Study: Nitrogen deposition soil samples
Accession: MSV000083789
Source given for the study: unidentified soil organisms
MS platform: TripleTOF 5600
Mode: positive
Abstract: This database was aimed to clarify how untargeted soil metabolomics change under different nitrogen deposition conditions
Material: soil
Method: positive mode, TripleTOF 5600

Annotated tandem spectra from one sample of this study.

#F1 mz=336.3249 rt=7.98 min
45.0380 (132), 55.0546 (67, C4H7+), 67.0575 (211), 69.0710 (263, C5H9+), 79.0564 (310), 81.0712 (285, C6H9+), 83.0473 (55), 83.0887 (370), 85.1032 (84), 89.0630 (370), 91.0535 (115, C7H7+), 95.0864 (442, C7H11+), 97.1009 (386, C7H13+), 105.0682 (31), 107.0833 (157), 109.1016 (332, C8H13+), 114.0920 (65, C6H12NO+), 119.0826 (33), 121.1022 (150, C9H13+), 123.1171 (50, C9H15+), 135.1205 (88), 137.1362 (35), 149.1382 (111), 175.1475 (180, C13H19+), 301.2833 (105), 301.3029 (105), 319.3000 (351, C22H39O+), 336.3240 (999, precursor)
-> Ion formula C22H42NO+; adduct and structure open. Confidence 0.96.

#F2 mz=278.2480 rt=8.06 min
41.0428 (45), 55.0564 (108), 65.0400 (75, C5H5+), 67.0558 (734, C5H7+), 69.0712 (128, C5H9+), 77.0394 (101, C6H5+), 79.0553 (371, C6H7+), 81.0707 (999, C6H9+), 83.0862 (101, C6H11+), 91.0545 (217, C7H7+), 93.0703 (401, C7H9+), 95.0861 (797, C7H11+), 97.1018 (64, C7H13+), 105.0695 (91, C8H9+), 107.0860 (229, C8H11+), 109.1010 (348, C8H13+), 117.0688 (71, C9H9+), 119.0859 (108, C9H11+), 121.1011 (214, C9H13+), 123.1168 (135, C9H15+), 131.0853 (162, C10H11+), 133.1009 (95, C10H13+), 135.1165 (171, C10H15+), 137.1327 (48, C10H17+), 145.1005 (117, C11H13+), 147.1161 (83, C11H15+), 149.1314 (106, C11H17+), 159.1158 (79), 161.1305 (57), 163.1473 (103, C12H19+), 173.1322 (101), 177.1633 (59, C13H21+), 187.1489 (82), 243.2094 (181, C18H27+), 261.2202 (305, C18H29O+), 278.2483 (129, precursor)
-> Ion formula C18H32NO+; adduct and structure open. Class: Fatty Acyls. Confidence 0.98.

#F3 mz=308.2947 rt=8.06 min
55.0575 (170), 57.0746 (145), 65.0410 (62), 67.0567 (486), 69.0712 (525, C5H9+), 71.0908 (162), 72.0808 (196, C4H10N+), 77.0385 (67, C6H5+), 79.0563 (290), 80.0564 (138), 81.0701 (999, C6H9+), 83.0850 (384, C6H11+), 84.0809 (106, C5H10N+), 89.0611 (109), 91.0550 (367, C7H7+), 93.0347 (74, C6H5O+), 93.0683 (56), 95.0862 (354, C7H11+), 97.1008 (341, C7H13+), 100.0763 (115, C5H10NO+), 107.0845 (119, C8H11+), 109.1012 (522, C8H13+), 111.1275 (162), 119.0847 (293, C9H11+), 121.0350 (85), 121.1005 (190, C9H13+), 125.0978 (172, C8H13O+), 125.1318 (129, C9H17+), 133.1039 (244), 135.1192 (380), 147.1150 (47), 149.0184 (94), 149.1418 (47), 175.1529 (51), 273.2612 (191), 291.2689 (623, C20H35O+)
-> Ion formula C20H38NO+; adduct and structure open. Confidence 0.99.

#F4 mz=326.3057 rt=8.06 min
55.0565 (306), 57.0722 (206), 67.0558 (518, C5H7+), 69.0718 (654), 71.0879 (224), 81.0712 (764, C6H9+), 83.0866 (522, C6H11+), 91.0524 (281), 93.0714 (242, C7H9+), 95.0862 (999, C7H11+), 97.0647 (153, C6H9O+), 97.1008 (493, C7H13+), 98.9865 (146), 105.0689 (212, C8H9+), 107.0841 (335), 109.1016 (545, C8H13+), 111.1183 (272, C8H15+), 113.0939 (157), 119.0862 (186, C9H11+), 121.1015 (179, C9H13+), 123.1172 (245, C9H15+), 133.1010 (204, C10H13+), 137.1313 (147, C10H17+), 139.1127 (157, C9H15O+), 147.1169 (135, C11H15+), 149.1323 (135, C11H17+), 161.1315 (177, C12H17+), 163.1438 (142), 175.1460 (333), 177.1642 (157, C13H21+), 189.1641 (234), 195.1722 (207), 217.1934 (153), 273.2585 (244, C20H33+), 291.2687 (579, C20H35O+), 309.2818 (402, C20H37O2+)
-> Ion formula C20H40NO2+; adduct and structure open. Confidence 1.00.

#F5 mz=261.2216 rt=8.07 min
41.0394 (55, C3H5+), 55.0557 (95, C4H7+), 67.0552 (331, C5H7+), 69.0682 (71), 77.0412 (196), 79.0538 (734, C6H7+), 81.0703 (419, C6H9+), 83.0847 (78, C6H11+), 91.0542 (515, C7H7+), 93.0694 (999, C7H9+), 95.0856 (361, C7H11+), 99.0433 (64), 105.0684 (444), 107.0840 (581), 109.0630 (44), 109.1035 (156), 115.0526 (103), 119.0843 (209, C9H11+), 121.0989 (199), 131.0857 (365, C10H11+), 133.0987 (74), 135.1156 (519), 137.1330 (75, C10H17+), 145.1029 (128, C11H13+), 147.1175 (142, C11H15+), 149.1331 (182, C11H17+), 159.1123 (107), 161.1307 (203), 163.1443 (41), 177.1638 (85, C13H21+), 187.1427 (87), 241.1932 (132), 243.2081 (332), 261.2209 (308, precursor)
-> Ion formula C18H29O+; adduct and structure open. Confidence 1.00.

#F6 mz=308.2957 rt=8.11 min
41.0407 (80), 44.0174 (119), 55.0557 (387, C4H7+), 67.0558 (367, C5H7+), 69.0709 (773, C5H9+), 71.0841 (91), 77.0412 (126), 79.0556 (239, C6H7+), 81.0707 (999, C6H9+), 83.0851 (588, C6H11+), 91.0530 (446, C7H7+), 93.0697 (277, C7H9+), 95.0849 (767, C7H11+), 97.0641 (195, C6H9O+), 97.1005 (248, C7H13+), 101.0613 (72), 105.0689 (185, C8H9+), 107.0850 (278, C8H11+), 107.0924 (75), 109.1006 (263, C8H13+), 111.1177 (114, C8H15+), 119.0814 (138), 121.0983 (277), 123.1154 (260), 135.1167 (251, C10H15+), 137.0924 (84), 137.1304 (84), 161.1348 (91), 175.1490 (143), 177.1629 (144, C13H21+), 207.2094 (155, C15H27+), 273.2523 (298), 291.2300 (184), 291.2637 (737), 291.2787 (123), 308.2928 (537, precursor)
-> Ion formula C20H38NO+; adduct and structure open. Confidence 1.00.

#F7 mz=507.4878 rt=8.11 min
69.0717 (50), 81.0712 (40, C6H9+), 83.0866 (82, C6H11+), 95.0861 (47, C7H11+), 97.1020 (60, C7H13+), 121.1018 (46, C9H13+), 135.1175 (74, C10H15+), 149.1326 (57, C11H17+), 219.2115 (230, C16H27+), 237.2212 (235, C16H29O+), 254.2482 (999, C16H32NO+)
-> Ion formula C32H63N2O2+; adduct and structure open. Confidence 0.91.

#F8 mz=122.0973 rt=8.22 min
41.0436 (50), 51.0244 (49, C4H3+), 53.0398 (43, C4H5+), 53.0477 (23), 63.0237 (20, C5H3+), 65.0389 (83, C5H5+), 66.0529 (25), 77.0389 (317, C6H5+), 78.0356 (78), 79.0555 (452, C6H7+), 80.0505 (25, C5H6N+), 80.0616 (22), 81.0702 (117, C6H9+), 92.0463 (30), 104.0496 (26), 106.0648 (409, C7H8N+), 107.0738 (265), 120.0793 (202), 122.0965 (999, precursor)
-> C8H12N+; most likely C8H11N as [M+H]+. No structure assigned. Class: Pyridines and derivatives. Confidence 0.98.
Structure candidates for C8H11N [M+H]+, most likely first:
2,4,6-Trimethylpyridine, Cc1cc(C)nc(C)c1, p=0.28
2,3,6-trimethylpyridine, Cc1ccc(C)c(C)n1, p=0.06
2,3,5-Trimethylpyridine, Cc1cnc(C)c(C)c1, p=0.04
something else, p=0.62

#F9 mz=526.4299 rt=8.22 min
45.0366 (98), 89.0598 (544), 97.1040 (47), 133.0854 (522), 177.1095 (337), 221.1403 (75), 265.1618 (51), 283.1843 (127), 327.2007 (999, C14H31O8+), 509.3867 (42), 509.4066 (170, C27H57O8+), 526.4305 (852, precursor)
-> Ion formula C27H60NO8+; adduct and structure open. Confidence 0.96.

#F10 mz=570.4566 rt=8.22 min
45.0375 (93), 89.0617 (499), 133.0861 (589, C6H13O3+), 177.1138 (297, C8H17O4+), 221.1385 (56, C10H21O5+), 242.2441 (64), 275.2576 (110, C16H35O3+), 283.1756 (64, C12H27O7+), 291.2706 (129, C20H35O+), 327.2149 (46), 353.2043 (137), 371.2274 (982, C16H35O9+), 553.4340 (193, C29H61O9+), 570.4563 (999, precursor)
-> C29H64NO9+; most likely C29H60O9 as [M+NH4]+. No structure assigned. Confidence 0.92.
Structure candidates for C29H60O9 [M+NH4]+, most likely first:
CCCCCCCCCCCC(C)OCCOCCOCCOCCOCCOCCOCCOCCO, p=0.23
CCCCCCCCCCCCCOCCOCCOCCOCCOCCOCCOCCOCCO, p=0.06
CCCCCCC(CCCCCC)OCCOCCOCCOCCOCCOCCOCCOCCO (in silico), p=0.03
something else, p=0.68

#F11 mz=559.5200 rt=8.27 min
67.0559 (81, C5H7+), 69.0717 (95), 81.0713 (215, C6H9+), 83.0865 (131, C6H11+), 93.0713 (69, C7H9+), 95.0866 (267, C7H11+), 97.1028 (120, C7H13+), 100.0768 (59, C5H10NO+), 107.0863 (79, C8H11+), 109.1021 (261, C8H13+), 114.0921 (77, C6H12NO+), 119.0862 (58, C9H11+), 121.1016 (130, C9H13+), 123.1176 (181, C9H15+), 128.1075 (85, C7H14NO+), 133.1019 (107, C10H13+), 135.1174 (133, C10H15+), 137.1331 (108, C10H17+), 139.1129 (52, C9H15O+), 142.1232 (70, C8H16NO+), 147.1172 (102, C11H15+), 149.1330 (179, C11H17+), 151.1486 (98, C11H19+), 156.1392 (73, C9H18NO+), 161.1329 (124, C12H17+), 163.1491 (145, C12H19+), 165.1640 (121, C12H21+), 170.1547 (72, C10H20NO+), 175.1490 (123, C13H19+), 179.1796 (95, C13H23+), 184.1698 (81, C11H22NO+), 189.1644 (98, C14H21+), 198.1864 (77, C12H24NO+), 245.2263 (648, C18H29+), 263.2371 (999, C18H31O+), 280.2634 (658, C18H34NO+)
-> Ion formula C36H67N2O2+; adduct and structure open. Confidence 0.97.

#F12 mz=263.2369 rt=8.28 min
41.0421 (46), 55.0569 (88), 65.0414 (72), 67.0558 (874, C5H7+), 69.0712 (87, C5H9+), 77.0401 (93, C6H5+), 79.0551 (356, C6H7+), 81.0707 (999, C6H9+), 83.0859 (67, C6H11+), 91.0539 (189, C7H7+), 93.0705 (213, C7H9+), 95.0859 (897, C7H11+), 97.0659 (42, C6H9O+), 105.0700 (132, C8H9+), 107.0862 (141, C8H11+), 109.1011 (354, C8H13+), 119.0856 (108, C9H11+), 121.1014 (113, C9H13+), 123.1174 (156, C9H15+), 133.1013 (77, C10H13+), 135.1150 (67), 137.1317 (56, C10H17+), 147.1154 (73), 149.1315 (67, C11H17+), 163.1474 (68, C12H19+), 175.1485 (41, C13H19+), 245.2279 (139, C18H29+), 263.2357 (360, precursor)
-> Ion formula C18H31O+; adduct and structure open. Class: Fatty Acyls. Confidence 1.00.

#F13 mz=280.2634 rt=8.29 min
41.0430 (99), 55.0571 (292), 57.0730 (134), 67.0565 (633), 69.0719 (646), 77.0403 (80, C6H5+), 79.0559 (310, C6H7+), 81.0712 (999, C6H9+), 83.0870 (473, C6H11+), 86.0612 (80, C4H8NO+), 91.0554 (275, C7H7+), 93.0710 (352, C7H9+), 95.0863 (883, C7H11+), 97.1020 (234, C7H13+), 100.0769 (121, C5H10NO+), 105.0708 (230, C8H9+), 107.0864 (250, C8H11+), 109.1018 (453, C8H13+), 111.0814 (105, C7H11O+), 114.0922 (102, C6H12NO+), 119.0863 (225, C9H11+), 121.1021 (212, C9H13+), 123.1172 (200, C9H15+), 128.1079 (70, C7H14NO+), 133.1018 (214, C10H13+), 135.1178 (146, C10H15+), 137.1326 (96, C10H17+), 147.1173 (156, C11H15+), 149.1333 (132, C11H17+), 161.1332 (121), 163.1488 (110, C12H19+), 175.1492 (110), 189.1646 (75), 245.2271 (219, C18H29+), 263.2378 (259, C18H31O+), 280.2641 (168, precursor)
-> Ion formula C18H34NO+; adduct and structure open. Confidence 1.00.

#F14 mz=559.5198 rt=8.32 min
67.0563 (115), 69.0721 (122), 81.0712 (263, C6H9+), 83.0871 (174, C6H11+), 93.0710 (91, C7H9+), 95.0864 (331, C7H11+), 97.1022 (157, C7H13+), 100.0767 (78, C5H10NO+), 107.0862 (118, C8H11+), 109.1019 (328, C8H13+), 114.0921 (112, C6H12NO+), 119.0860 (84, C9H11+), 121.1025 (230, C9H13+), 123.1174 (233, C9H15+), 128.1083 (110, C7H14NO+), 133.1018 (183, C10H13+), 135.1176 (184, C10H15+), 137.1331 (147, C10H17+), 139.1122 (73, C9H15O+), 142.1234 (94, C8H16NO+), 147.1176 (181, C11H15+), 149.1335 (199, C11H17+), 151.1487 (144, C11H19+), 156.1385 (87, C9H18NO+), 161.1329 (172, C12H17+), 163.1490 (311, C12H19+), 165.1639 (189, C12H21+), 170.1543 (78, C10H20NO+), 175.1489 (178, C13H19+), 179.1790 (163, C13H23+), 184.1703 (89, C11H22NO+), 189.1653 (135, C14H21+), 198.1864 (88, C12H24NO+), 245.2267 (814, C18H29+), 263.2371 (999, C18H31O+), 280.2636 (632, C18H34NO+)
-> Ion formula C36H67N2O2+; adduct and structure open. Confidence 0.97.

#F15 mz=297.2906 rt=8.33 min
41.0418 (114), 55.0555 (460, C4H7+), 57.0711 (135, C4H9+), 67.0550 (531, C5H7+), 69.0710 (699, C5H9+), 77.0397 (93, C6H5+), 79.0548 (275, C6H7+), 81.0703 (922, C6H9+), 83.0859 (374, C6H11+), 91.0553 (227, C7H7+), 93.0702 (359, C7H9+), 95.0860 (999, C7H11+), 97.0639 (140, C6H9O+), 97.1010 (191, C7H13+), 105.0694 (233, C8H9+), 107.0860 (277, C8H11+), 109.1013 (449, C8H13+), 111.0811 (101, C7H11O+), 114.0936 (124), 119.0843 (270, C9H11+), 121.0998 (236), 123.0799 (115, C8H11O+), 123.1169 (200, C9H15+), 125.0937 (92), 133.1001 (330, C10H13+), 135.1156 (150), 137.1301 (133), 147.1158 (210, C11H15+), 149.1310 (132), 161.1323 (207, C12H17+), 163.1439 (96), 170.1533 (115, C10H20NO+), 175.1479 (127), 245.2251 (384), 263.2341 (409), 280.2649 (121, C18H34NO+)
-> Ion formula C18H37N2O+; adduct and structure open. Another ion of the same compound would help confirm this. Confidence 0.97.

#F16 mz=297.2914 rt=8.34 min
41.0433 (130), 55.0567 (487), 67.0561 (539), 69.0718 (636), 79.0556 (294, C6H7+), 81.0711 (999, C6H9+), 83.0860 (473, C6H11+), 86.0603 (128, C4H8NO+), 91.0552 (272, C7H7+), 93.0714 (269, C7H9+), 95.0867 (977, C7H11+), 97.0654 (189, C6H9O+), 97.1028 (287, C7H13+), 100.0757 (133, C5H10NO+), 105.0708 (270, C8H9+), 107.0860 (262, C8H11+), 109.1020 (610, C8H13+), 111.0811 (116, C7H11O+), 119.0859 (214, C9H11+), 121.1005 (174, C9H13+), 123.1168 (356, C9H15+), 128.1078 (109, C7H14NO+), 133.1006 (298, C10H13+), 135.1164 (195, C10H15+), 137.1320 (191, C10H17+), 147.1182 (187, C11H15+), 149.1325 (191, C11H17+), 156.1389 (122, C9H18NO+), 161.1309 (195), 163.1514 (110), 165.1639 (111, C12H21+), 175.1467 (136), 245.2256 (719), 261.2227 (122), 263.2369 (819), 280.2646 (293, C18H34NO+)
-> Ion formula C18H37N2O+; adduct and structure open. Another ion of the same compound would help confirm this. Confidence 0.97.

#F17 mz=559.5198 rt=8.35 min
67.0568 (115), 69.0725 (120), 81.0717 (279), 83.0873 (181), 93.0716 (94, C7H9+), 95.0870 (345, C7H11+), 97.1025 (163, C7H13+), 100.0774 (81, C5H10NO+), 107.0870 (119, C8H11+), 109.1023 (340, C8H13+), 114.0925 (137, C6H12NO+), 119.0867 (86, C9H11+), 121.1025 (251, C9H13+), 123.1178 (261, C9H15+), 128.1083 (117, C7H14NO+), 133.1025 (154, C10H13+), 135.1183 (335, C10H15+), 137.1334 (157, C10H17+), 139.1128 (75, C9H15O+), 142.1242 (102, C8H16NO+), 147.1181 (170, C11H15+), 149.1335 (232, C11H17+), 151.1486 (147, C11H19+), 156.1396 (98, C9H18NO+), 161.1338 (198, C12H17+), 163.1494 (231, C12H19+), 165.1642 (175, C12H21+), 170.1552 (97, C10H20NO+), 175.1492 (169, C13H19+), 179.1803 (146, C13H23+), 184.1708 (106, C11H22NO+), 189.1651 (126, C14H21+), 198.1870 (99, C12H24NO+), 245.2269 (763, C18H29+), 263.2372 (999, C18H31O+), 280.2633 (586, C18H34NO+)
-> Ion formula C36H67N2O2+; adduct and structure open. Confidence 0.97.

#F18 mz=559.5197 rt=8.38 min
67.0568 (118), 69.0725 (120), 81.0720 (280), 83.0875 (186), 93.0718 (109), 95.0872 (350, C7H11+), 97.1025 (163, C7H13+), 100.0778 (83), 107.0871 (118, C8H11+), 109.1026 (338, C8H13+), 114.0931 (136, C6H12NO+), 119.0874 (77, C9H11+), 121.1027 (235, C9H13+), 123.1178 (277, C9H15+), 128.1085 (132, C7H14NO+), 133.1027 (161, C10H13+), 135.1182 (220, C10H15+), 137.1333 (172, C10H17+), 139.1135 (76, C9H15O+), 142.1245 (108, C8H16NO+), 147.1183 (178, C11H15+), 149.1337 (232, C11H17+), 151.1490 (150, C11H19+), 156.1397 (95, C9H18NO+), 161.1341 (187, C12H17+), 163.1494 (223, C12H19+), 165.1644 (174, C12H21+), 170.1553 (90, C10H20NO+), 175.1495 (192, C13H19+), 179.1797 (151, C13H23+), 184.1717 (94, C11H22NO+), 189.1654 (141, C14H21+), 198.1866 (95, C12H24NO+), 245.2263 (742, C18H29+), 263.2364 (999, C18H31O+), 280.2630 (554, C18H34NO+)
-> Ion formula C36H67N2O2+; adduct and structure open. Confidence 0.97.
